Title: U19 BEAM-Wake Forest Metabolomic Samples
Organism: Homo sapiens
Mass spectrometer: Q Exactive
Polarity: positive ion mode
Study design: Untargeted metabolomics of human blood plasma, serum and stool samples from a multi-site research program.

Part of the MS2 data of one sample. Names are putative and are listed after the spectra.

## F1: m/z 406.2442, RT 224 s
67.0546   11 <C5H7+>; 69.0702   13 <C5H9+>; 70.0655   16; 81.0701   28 <C6H9+>; 83.0857   17 <C6H11+>; 85.0649   14 <C5H9O+>; 93.0699   17 <C7H9+>; 95.0856   48 <C7H11+>; 97.0649   15 <C6H9O+>; 99.0441   12 <C5H7O2+>; 107.0858   17 <C8H11+>; 109.0649   13 <C7H9O+>; 111.0806   12 <C7H11O+>; 121.0649   12 <C8H9O+>; 121.1014   16 <C9H13+>; 123.0806   14 <C8H11O+>; 125.0963   21 <C8H13O+>; 131.0860   21 <C10H11+>; 135.0807   21 <C9H11O+>; 149.0961   14 <C10H13O+>; 173.1327   15 <C13H17+>; 183.1173   12 <C14H15+>; 191.1435   14 <C13H19O+>; 201.1277   14 <C14H17O+>; 209.1541   23 <C13H21O2+>; 213.1125   33 <C11H17O4+>; 215.1279   11 <C11H19O4+>; 219.1380   28 <C14H19O2+>; 227.1278   12 <C12H19O4+>; 231.1223   15 <C11H19O5+>; 237.1486   45; 245.1387   20 <C12H21O5+>; 255.1591   100 <C14H23O4+>; 256.1621   17; 353.1957   12 <C19H29O6+>; 371.2049   35
## F2: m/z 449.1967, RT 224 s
59.0496   100 <C3H7O+>; 81.0701   16 <C6H9+>; 93.0701   19 <C7H9+>; 95.0856   16 <C7H11+>; 99.0440   19 <C5H7O2+>; 105.0699   17 <C8H9+>; 109.0650   18 <C7H9O+>; 121.0651   37 <C8H9O+>; 125.0964   20 <C8H13O+>; 135.0808   16; 137.0602   18; 147.0807   58 <C10H11O+>; 159.0805   23 <C11H11O+>; 161.0962   31 <C11H13O+>; 171.0806   31 <C12H11O+>; 173.0449   19; 173.0963   22 <C12H13O+>; 197.1332   29; 211.1119   24 <C15H15O+>; 213.1276   74 <C15H17O+>; 223.1120   22 <C16H15O+>; 224.1200   33 <C16H16O+•>; 225.1278   61 <C16H17O+>; 235.1116   15 <C17H15O+>; 237.1274   16 <C17H17O+>; 245.1387   22 <C12H21O5+>; 261.1274   25; 263.1434   20 <C19H19O+>; 279.1381   26 <C19H19O2+>; 289.1221   27; 307.1330   28; 325.1428   20; 343.1543   17 <C20H23O5+>; 353.1390   37; 411.1802   71 <C24H27O6+>; 412.1839   17
## F3: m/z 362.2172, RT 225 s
69.0702   4 <C5H9+>; 81.0701   4; 83.0493   2; 85.0286   3; 93.0700   5 <C7H9+>; 95.0856   4 <C7H11+>; 97.0649   7 <C6H9O+>; 107.0856   3; 109.1013   2; 111.0806   35 <C7H11O+>; 112.0841   2; 119.0857   3; 121.1013   4; 123.0807   2; 125.0600   3; 125.0964   2; 133.1015   3; 137.0964   2; 139.0757   14 <C8H11O2+>; 139.1121   5 <C9H15O+>; 149.0961   3; 155.1067   3; 157.0860   100 <C8H13O3+>; 158.0893   9; 163.1119   3; 185.1181   2; 203.1282   3; 249.1850   4 <C16H25O2+>; 275.1999   2; 291.1956   3; 293.2110   6; 309.1702   3; 327.1805   7 <C17H27O6+>

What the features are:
F1 (406.2442): C19H36NO8+; most likely C19H32O8 as [M+NH4]+. No structure assigned.
F2 (449.1967): C24H30FO7+ fits the precursor and fragments; [M+H]+ of C24H29FO7. Structure not assigned.
F3 (362.2172): C17H32NO7+; most likely C17H28O7 as [M+NH4]+. No structure assigned. Confidence 0.96.
Candidates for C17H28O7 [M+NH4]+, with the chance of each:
  Monic acid A, CC(=CC(=O)O)CC1OCC(CC2OC2C(C)C(C)O)C(O)C1O (0.28)
  none of these (0.72)
